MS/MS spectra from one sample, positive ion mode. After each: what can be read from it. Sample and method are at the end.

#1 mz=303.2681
Main peaks (20-100%) at m/z 303.2679 [precursor],81.0331 [C5H5O+],95.0852 [C7H11+],83.0852 [C6H11+],81.0695 [C6H9+],285.2571 [C21H33+ (loss of H2O)].
Other peaks (0-20%) at m/z 121.1006 [C9H13+],123.0799 [C8H11O+],119.0853 [C9H11+],97.1007 [C7H13+],133.1006 [C10H13+],109.1008 [C8H13+],93.0696 [C7H9+],131.0851 [C10H11+].
Annotation: The ion is C21H35O+. (p = 1.00). Observed at 7.3 min.

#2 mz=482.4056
Main peaks (20-100%) at m/z 465.3776 [C25H53O7+ (loss of NH3)],482.4053 [precursor],283.1740 [C12H27O7+],133.0859,89.0593,466.3833.
Other peaks (0-20%) at m/z 177.1117,85.1008 [C6H13+],271.2613,467.3829,134.0891,315.2868,113.1306,99.1158.
Annotation: C25H56NO7+; most likely C25H52O7 as [M+NH4]+. No structure assigned. (p = 0.90). Observed at 6.7 min.
Candidates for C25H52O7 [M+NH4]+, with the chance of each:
- CCCCCCCCCCCCCOCCOCCOCCOCCOCCOCCO (0.33)
- CC(C)CCCCCCCCCCOCCOCCOCCOCCOCCOCCO (0.15)
- something else (0.52)

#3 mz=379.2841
Main peaks (20-100%) at m/z 301.2523 [C21H33O+ (loss of C2H6O3)],113.0592 [C6H9O2+],319.2625 [C21H35O2+ (loss of C2H4O2)],95.0487 [C6H7O+],81.0335 [C5H5O+].
Other peaks (0-20%) at m/z 302.2556,87.0433 [C4H7O2+],121.1010 [C9H13+],219.2103 [C16H27+],95.0843,135.1163 [C10H15+],93.0694 [C7H9+],81.0691 [C6H9+],320.2672.
Annotation: The ion is C23H39O4+. (p = 1.00). Observed at 7.1 min.

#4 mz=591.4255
Main peaks (20-100%) at m/z 411.3613 [C29H47O+],412.3653.
Other peaks (0-20%) at m/z 589.4251,591.4303 [precursor],429.3691,413.3669,588.4435,393.3515,430.3750.
Annotation: C35H59O7+; most likely C35H58O7 as [M+H]+. No structure assigned. (p = 0.93). Observed at 7.2 min.
Candidates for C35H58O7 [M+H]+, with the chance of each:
- CCC(CCC(C)C1CCC2C3C(=O)C=C4CC(OC5OC(CO)C(O)C(O)C5O)CCC4(C)C3CCC12C)C(C)C (0.47)
- something else (0.53)

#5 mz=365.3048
Main peaks (20-100%) at m/z 95.0854 [C7H11+],81.0692 [C6H9+],121.1012 [C9H13+],287.2723 [C21H35+ (loss of C2H6O3)],305.2818 [C21H37O+ (loss of C2H4O2)],109.1000 [C8H13+],135.1165 [C10H15+],123.1179,175.1478 [C13H19+],107.0848 [C8H11+],79.0531 [C6H7+],133.1009 [C10H13+],365.3092,149.1329 [C11H17+].
Annotation: The ion is C23H41O3+. (p = 1.00). Observed at 7.2 min.

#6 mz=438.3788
Main peaks (20-100%) at m/z 421.3523 [C23H49O6+ (loss of NH3)],239.1487 [C10H23O6+],133.0855,422.3568.
Other peaks (0-20%) at m/z 89.0598,438.3791 [precursor],85.1012 [C6H13+],177.1121,240.1509,315.2869,221.1372,113.1322,195.1199,423.3561.
Annotation: C23H52NO6+; most likely C23H48O6 as [M+NH4]+. No structure assigned. Likely class: Organooxygen compounds. (p = 0.97). Observed at 6.8 min.
Candidates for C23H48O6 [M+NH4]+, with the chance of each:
- 2-[2-[2-[2-(2-tridecoxyethoxy)ethoxy]ethoxy]ethoxy]ethanol, CCCCCCCCCCCCCOCCOCCOCCOCCOCCO (0.37)
- CCCCCCCCCCC(C)COCCOCCOCCOCCOCCO (in silico) (0.03)
- something else (0.60)

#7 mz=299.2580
Main peaks (20-100%) at m/z 299.2582 [precursor],141.1274 [C9H17O+],253.2522 [C17H33O+ (loss of CH2O2)],281.2473 [C18H33O2+ (loss of H2O)].
Other peaks (0-20%) at m/z 263.2371 [C18H31O+ (loss of 2 H2O)],245.2259 [C18H29+ (loss of 3 H2O)],97.1010 [C7H13+],83.0854 [C6H11+],123.1165 [C9H15+],81.0699 [C6H9+],111.1166 [C8H15+],95.0852 [C7H11+],109.1012 [C8H13+],125.1325 [C9H17+].
Annotation: The ion is C18H35O3+. Likely class: Fatty Acyls. (p = 1.00). Observed at 6.5 min.

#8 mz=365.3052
Main peaks (20-100%) at m/z 95.0854 [C7H11+],81.0696 [C6H9+],303.2601,365.3006 [precursor],121.0992,109.1030,95.0483 [C6H7O+],83.0861 [C6H11+],305.2852,79.0545 [C6H7+],133.1014 [C10H13+],135.1161 [C10H15+],287.2787,110.1039.
Annotation: The ion is C23H41O3+. (p = 0.99). Observed at 7.0 min.

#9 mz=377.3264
Main peaks (20-100%) at m/z 195.1219 [C8H19O5+],377.3270 [precursor],89.0600,133.0862,375.2494.
Other peaks (0-20%) at m/z 177.1110,183.2110 [C13H27+],107.0705 [C4H11O3+],85.1007 [C6H13+],151.0971 [C6H15O4+],196.1255,127.1496,99.1157 [C7H15+],271.2625 [C17H35O2+].
Annotation: C21H45O5+; most likely C21H44O5 as [M+H]+. No structure assigned. Likely class: Organooxygen compounds. (p = 0.97). Observed at 6.8 min.
Candidates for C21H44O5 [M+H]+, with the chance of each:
- 2-[2-[2-(2-tridecoxyethoxy)ethoxy]ethoxy]ethanol, CCCCCCCCCCCCCOCCOCCOCCOCCO (0.43)
- 2-[2-[2-[2-(11-methyldodecoxy)ethoxy]ethoxy]ethoxy]ethanol, CC(C)CCCCCCCCCCOCCOCCOCCOCCO (0.05)
- something else (0.52)

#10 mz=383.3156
Main peaks (20-100%) at m/z 95.0852 [C7H11+],121.1010 [C9H13+],287.2726 [C21H35+ (loss of C2H8O4)],305.2837 [C21H37O+ (loss of C2H6O3)],81.0696 [C6H9+],135.1163 [C10H15+],109.1006 [C8H13+],93.0692 [C7H9+],107.0848 [C8H11+],133.1018 [C10H13+],123.1169 [C9H15+],175.1473 [C13H19+],147.1168 [C11H15+],137.1321 [C10H17+].
Annotation: Level 3: related to the [M+H]+ ion of Avocadene 2-acetate, C=CCCCCCCCCCCCC(O)CC(CO)OC(C)=O, with +C4H6 (+54.0470 Da). Ion C23H43O4+, neutral C23H42O4. The scaffold is a hypothesis. Observed at 7.2 min.

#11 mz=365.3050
Main peaks (20-100%) at m/z 305.2829 [C21H37O+ (loss of C2H4O2)],121.1014 [C9H13+],95.0847 [C7H11+],81.0704 [C6H9+],135.1161 [C10H15+],107.0831,109.1010 [C8H13+],287.2731 [C21H35+ (loss of C2H6O3)],137.1316 [C10H17+],79.0540 [C6H7+],83.0843,149.1304,105.0709,147.1169 [C11H15+].
Annotation: The ion is C23H41O3+. (p = 1.00). Observed at 7.0 min.

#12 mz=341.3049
Main peaks (20-100%) at m/z 323.2941 [C21H39O2+ (loss of H2O)],95.0846 [C7H11+],287.2741 [C21H35+ (loss of 3 H2O)],121.1004 [C9H13+],81.0698 [C6H9+],135.1162 [C10H15+],305.2836 [C21H37O+ (loss of 2 H2O)],109.1009 [C8H13+],93.0704 [C7H9+],123.1164 [C9H15+],324.2967,83.0848 [C6H11+],87.0440 [C4H7O2+].
Other peaks (0-20%) at m/z 147.1173 [C11H15+].
Annotation: C21H41O3+; most likely C21H40O3 as [M+H]+. No structure assigned. (p = 0.98). Observed at 6.6 min.
Candidates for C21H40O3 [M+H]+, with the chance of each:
- henicosa-12,15-diene-1,2,4-triol, CCCCCC=CCC=CCCCCCCCC(O)CC(O)CO (0.27)
- henicosa-12,15-diene-1,2,3-triol, CCCCCC=CCC=CCCCCCCCCC(O)C(O)CO (0.05)
- something else (0.68)

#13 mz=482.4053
Main peaks (20-100%) at m/z 465.3780 [C25H53O7+ (loss of NH3)],482.4046 [precursor],89.0595,283.1741 [C12H27O7+],133.0858,466.3841.
Other peaks (0-20%) at m/z 177.1130,467.3849,183.2108 [C13H27+],271.2647,85.1008 [C6H13+],134.0881,113.1329,239.1491.
Annotation: C25H56NO7+; most likely C25H52O7 as [M+NH4]+. No structure assigned. Likely class: Organooxygen compounds. (p = 0.90). Observed at 6.8 min.
Candidates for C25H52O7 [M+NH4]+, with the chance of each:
- CCCCCCCCCCCCCOCCOCCOCCOCCOCCOCCO (0.33)
- CC(C)CCCCCCCCCCOCCOCCOCCOCCOCCOCCO (0.15)
- something else (0.52)

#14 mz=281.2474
Main peaks (20-100%) at m/z 141.1274 [C9H17O+],81.0697 [C6H9+],281.2486 [precursor],95.0852 [C7H11+],253.2532 [C17H33O+ (loss of CO)],123.1167 [C9H15+],263.2369 [C18H31O+ (loss of H2O)],83.0853 [C6H11+],107.0852 [C8H11+],97.1012 [C7H13+],245.2266 [C18H29+ (loss of 2 H2O)],109.1014 [C8H13+].
Other peaks (0-20%) at m/z 111.1160 [C8H15+],133.1005 [C10H13+].
Annotation: The ion is C18H33O2+. (p = 1.00). Observed at 6.5 min.

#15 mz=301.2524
Main peaks (20-100%) at m/z 301.2531 [precursor],81.0334 [C5H5O+],95.0489 [C6H7O+],95.0857 [C7H11+],81.0695 [C6H9+],107.0493 [C7H7O+],205.1589 [C14H21O+ (loss of C7H12)].
Other peaks (0-20%) at m/z 121.1007 [C9H13+],93.0696 [C7H9+],109.1013 [C8H13+],131.0858 [C10H11+],133.1010 [C10H13+],283.2428 [C21H31+ (loss of H2O)],165.1284.
Annotation: The ion is C21H33O+. (p = 0.99). Observed at 7.0 min.

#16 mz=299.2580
Main peaks (20-100%) at m/z 299.2582 [precursor],141.1273 [C9H17O+].
Other peaks (0-20%) at m/z 253.2519 [C17H33O+ (loss of CH2O2)],263.2366 [C18H31O+ (loss of 2 H2O)],281.2476 [C18H33O2+ (loss of H2O)],97.1008 [C7H13+],245.2264 [C18H29+ (loss of 3 H2O)],83.0853 [C6H11+],123.1168 [C9H15+],95.0855 [C7H11+],81.0701 [C6H9+],111.1166 [C8H15+],109.1011 [C8H13+],125.1317 [C9H17+].
Annotation: The ion is C18H35O3+. Likely class: Fatty Acyls. (p = 1.00). Observed at 6.6 min.

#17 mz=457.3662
Main peaks (20-100%) at m/z 191.1796 [C14H23+],203.1774,439.3602,249.1854 [C16H25O2+].
Other peaks (0-20%) at m/z 189.1657,163.1471 [C12H19+],440.3604,192.1857,177.1634 [C13H21+],455.3305,119.0844 [C9H11+],147.1171 [C11H15+],205.1947 [C15H25+],393.3497 [C29H45+ (loss of CH2O2 + H2O)].
Annotation: The ion is C30H49O3+. Another ion of the same compound would help confirm this. (p = 0.90). Observed at 6.8 min.

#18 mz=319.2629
Main peaks (20-100%) at m/z 113.0590 [C6H9O2+],319.2632 [precursor],87.0437 [C4H7O2+].
Other peaks (0-20%) at m/z 95.0483 [C6H7O+],95.0858 [C7H11+],81.0696 [C6H9+],121.1006 [C9H13+],183.1364,109.1002 [C8H13+],161.1327 [C12H17+],223.1684 [C14H23O2+ (loss of C7H12)],301.2520 [C21H33O+ (loss of H2O)],135.1148,123.1177.
Annotation: The ion is C21H35O2+. (p = 1.00). Observed at 7.1 min.

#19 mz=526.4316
Main peaks (20-100%) at m/z 509.4040 [C27H57O8+ (loss of NH3)],526.4319 [precursor],133.0856,89.0592,510.4099,327.2022 [C14H31O8+].
Other peaks (0-20%) at m/z 177.1115,85.0999,183.2091,221.1388,271.2606,315.2900,511.4101,509.3483.
Annotation: C27H60NO8+; most likely C27H56O8 as [M+NH4]+. No structure assigned. Likely class: Organooxygen compounds. (p = 0.92). Observed at 6.8 min.
Candidates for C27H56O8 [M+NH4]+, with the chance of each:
- CCCCCCCCCCCCCOCCOCCOCCOCCOCCOCCOCCO (0.23)
- CC(C)CCCCCCCCCCOCCOCCOCCOCCOCCOCCOCCO (0.16)
- something else (0.61)

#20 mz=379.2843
Main peaks (20-100%) at m/z 301.2526 [C21H33O+ (loss of C2H6O3)],113.0596 [C6H9O2+],319.2626 [C21H35O2+ (loss of C2H4O2)],95.0492 [C6H7O+].
Other peaks (0-20%) at m/z 302.2561,219.2106 [C16H27+],81.0335 [C5H5O+],87.0439 [C4H7O2+],135.1166 [C10H15+],283.2414 [C21H31+ (loss of C2H8O4)],81.0697 [C6H9+],95.0847 [C7H11+],205.1590 [C14H21O+],320.2661.
Annotation: The ion is C23H39O4+. (p = 1.00). Observed at 7.1 min.

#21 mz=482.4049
Main peaks (20-100%) at m/z 465.3783 [C25H53O7+ (loss of NH3)],482.4047 [precursor],283.1744 [C12H27O7+],89.0592,133.0855,466.3812.
Other peaks (0-20%) at m/z 177.1113,85.1009 [C6H13+],467.3842,284.1772,271.2630,99.1164,134.0893,183.2091.
Annotation: C25H56NO7+; most likely C25H52O7 as [M+NH4]+. No structure assigned. Likely class: Organooxygen compounds. (p = 0.90). Observed at 6.7 min.
Candidates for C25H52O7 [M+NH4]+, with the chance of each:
- CCCCCCCCCCCCCOCCOCCOCCOCCOCCOCCO (0.33)
- CC(C)CCCCCCCCCCOCCOCCOCCOCCOCCOCCO (0.15)
- something else (0.52)

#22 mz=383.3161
Main peaks (20-100%) at m/z 287.2721 [C21H35+ (loss of C2H8O4)],95.0854 [C7H11+],305.2837 [C21H37O+ (loss of C2H6O3)],81.0697 [C6H9+],135.1172 [C10H15+],121.1008 [C9H13+],109.1009 [C8H13+],161.1330 [C12H17+],107.0849 [C8H11+],133.1006 [C10H13+],288.2788,93.0702 [C7H9+],147.1169 [C11H15+],83.0846 [C6H11+].
Annotation: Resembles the [M+H]+ spectrum of Avocadene 2-acetate (C=CCCCCCCCCCCCC(O)CC(CO)OC(C)=O, m/z 329.2686); the precursor differs by +C4H6. Likely C23H42O4, observed as [M+H]+. The formula is firmer than the structure. Observed at 7.2 min.

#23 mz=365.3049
Main peaks (20-100%) at m/z 305.2833 [C21H37O+ (loss of C2H4O2)],95.0850 [C7H11+],81.0695 [C6H9+],135.1160 [C10H15+],121.1008 [C9H13+],109.1008 [C8H13+],287.2731 [C21H35+ (loss of C2H6O3)],123.1166 [C9H15+],107.0849 [C8H11+],365.3030 [precursor],93.0692 [C7H9+],149.1318 [C11H17+],97.1007 [C7H13+],83.0854 [C6H11+].
Annotation: The ion is C23H41O3+. (p = 1.00). Observed at 7.2 min.

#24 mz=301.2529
Main peaks (20-100%) at m/z 301.2523 [precursor],95.0491 [C6H7O+],81.0334 [C5H5O+],81.0700 [C6H9+],107.0493 [C7H7O+].
Other peaks (0-20%) at m/z 121.1001 [C9H13+],205.1587 [C14H21O+ (loss of C7H12)],95.0849 [C7H11+],109.1006 [C8H13+],121.0641 [C8H9O+],131.0851 [C10H11+],165.1265 [C11H17O+],135.1172 [C10H15+],93.0694 [C7H9+].
Annotation: The ion is C21H33O+. (p = 0.99). Observed at 7.0 min.

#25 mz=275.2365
Main peaks (20-100%) at m/z 275.2355 [precursor],95.0495 [C6H7O+],81.0352,107.0486 [C7H7O+].
Other peaks (0-20%) at m/z 83.0858 [C6H11+],121.0638 [C8H9O+],107.0844 [C8H11+],105.0746,108.0536,82.0749,123.1166 [C9H15+],219.2102 [C16H27+ (loss of C3H4O)],120.0869,110.1015.
Annotation: The ion is C19H31O+. (p = 0.99). Observed at 7.0 min.

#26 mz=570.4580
Main peaks (20-100%) at m/z 570.4579 [precursor],553.4323 [C29H61O9+ (loss of NH3)].
Other peaks (0-20%) at m/z 133.0857 [C6H13O3+],554.4353,89.0599 [C4H9O2+],177.1122 [C8H17O4+],371.2287,183.2095 [C13H27+],85.1007 [C6H13+],555.4391,315.2884,271.2621 [C17H35O2+],221.1383 [C10H21O5+],99.1163.
Annotation: C29H64NO9+; most likely C29H60O9 as [M+NH4]+. No structure assigned. Likely class: Organooxygen compounds. (p = 0.97). Observed at 6.8 min.
Candidates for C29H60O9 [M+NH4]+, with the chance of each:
- CCCCCCCCCCCCCOCCOCCOCCOCCOCCOCCOCCOCCO (0.33)
- CC(C)CCCCCCCCCCOCCOCCOCCOCCOCCOCCOCCOCCO (0.07)
- something else (0.60)

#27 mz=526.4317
Main peaks (20-100%) at m/z 509.4041 [C27H57O8+ (loss of NH3)],526.4313 [precursor],133.0858,89.0597,510.4066,177.1114.
Other peaks (0-20%) at m/z 327.2006 [C14H31O8+],85.1016 [C6H13+],315.2898,511.4109,221.1371,271.2597,328.2040,99.1161.
Annotation: C27H60NO8+; most likely C27H56O8 as [M+NH4]+. No structure assigned. Likely class: Organooxygen compounds. (p = 0.92). Observed at 6.7 min.
Candidates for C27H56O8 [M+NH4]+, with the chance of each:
- CCCCCCCCCCCCCOCCOCCOCCOCCOCCOCCOCCO (0.23)
- CC(C)CCCCCCCCCCOCCOCCOCCOCCOCCOCCOCCO (0.16)
- something else (0.61)

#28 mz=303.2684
Main peaks (20-100%) at m/z 303.2677 [precursor],81.0333 [C5H5O+],95.0849 [C7H11+],83.0854 [C6H11+],121.1009 [C9H13+],285.2568 [C21H33+ (loss of H2O)],81.0697 [C6H9+],133.1001 [C10H13+].
Other peaks (0-20%) at m/z 123.0800 [C8H11O+],119.0845 [C9H11+],131.0851 [C10H11+],97.1009 [C7H13+],107.0848 [C8H11+],91.0536 [C7H7+].
Annotation: The ion is C21H35O+. (p = 1.00). Observed at 7.2 min.

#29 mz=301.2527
Main peaks (20-100%) at m/z 301.2525 [precursor],95.0489 [C6H7O+],81.0333 [C5H5O+],107.0489 [C7H7O+],95.0856 [C7H11+],81.0700 [C6H9+].
Other peaks (0-20%) at m/z 109.1008 [C8H13+],205.1580 [C14H21O+ (loss of C7H12)],121.1012 [C9H13+],79.0536 [C6H7+],121.0645 [C8H9O+],165.1261 [C11H17O+],135.1167 [C10H15+],91.0542 [C7H7+].
Annotation: The ion is C21H33O+. (p = 0.99). Observed at 7.0 min.

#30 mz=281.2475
Main peaks (20-100%) at m/z 141.1273 [C9H17O+],81.0697 [C6H9+],123.1161 [C9H15+],95.0852 [C7H11+],253.2536,83.0853 [C6H11+],97.1014 [C7H13+],281.2475 [precursor].
Other peaks (0-20%) at m/z 107.0848 [C8H11+],245.2246,263.2368 [C18H31O+ (loss of H2O)],109.1001 [C8H13+],111.1164 [C8H15+],133.1015 [C10H13+].
Annotation: The ion is C18H33O2+. (p = 1.00). Observed at 6.5 min.

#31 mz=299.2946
Main peaks (20-100%) at m/z 95.0862 [C7H11+],81.0695 [C6H9+],109.1013 [C8H13+],97.1017 [C7H13+],123.1164 [C9H15+],83.0858 [C6H11+].
Other peaks (0-20%) at m/z 263.2749,111.1157 [C8H15+],125.1306,137.1327 [C10H17+],85.1019 [C6H13+],193.1974,165.1626,281.2911.
Annotation: The ion is C19H39O2+. (p = 1.00). Observed at 6.9 min.

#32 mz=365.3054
Main peaks (20-100%) at m/z 95.0854 [C7H11+],305.2846 [C21H37O+ (loss of C2H4O2)],121.1007 [C9H13+],81.0702 [C6H9+],109.1007 [C8H13+],287.2727 [C21H35+ (loss of C2H6O3)],135.1161 [C10H15+],123.1179,365.3040 [precursor],93.0701 [C7H9+],149.1322 [C11H17+],107.0848 [C8H11+],97.1000 [C7H13+],83.0859 [C6H11+].
Annotation: The ion is C23H41O3+. (p = 1.00). Observed at 7.2 min.

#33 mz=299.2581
Main peaks (20-100%) at m/z 299.2582 [precursor],141.1271 [C9H17O+],263.2369 [C18H31O+ (loss of 2 H2O)].
Other peaks (0-20%) at m/z 253.2525 [C17H33O+ (loss of CH2O2)],281.2474 [C18H33O2+ (loss of H2O)],245.2257 [C18H29+ (loss of 3 H2O)],83.0853 [C6H11+],97.1011 [C7H13+],123.1161 [C9H15+],81.0697 [C6H9+],111.1165 [C8H15+],95.0848 [C7H11+],109.1012 [C8H13+],282.2516.
Annotation: The ion is C18H35O3+. Likely class: Fatty Acyls. (p = 1.00). Observed at 6.5 min.

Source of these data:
Sample origin: Homo sapiens
Instrument: maXis
Preparation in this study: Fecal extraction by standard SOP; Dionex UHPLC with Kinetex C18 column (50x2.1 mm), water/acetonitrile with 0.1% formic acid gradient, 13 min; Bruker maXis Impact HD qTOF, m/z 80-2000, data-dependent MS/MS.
Material: feces
Title: Danone fermentation study
Repository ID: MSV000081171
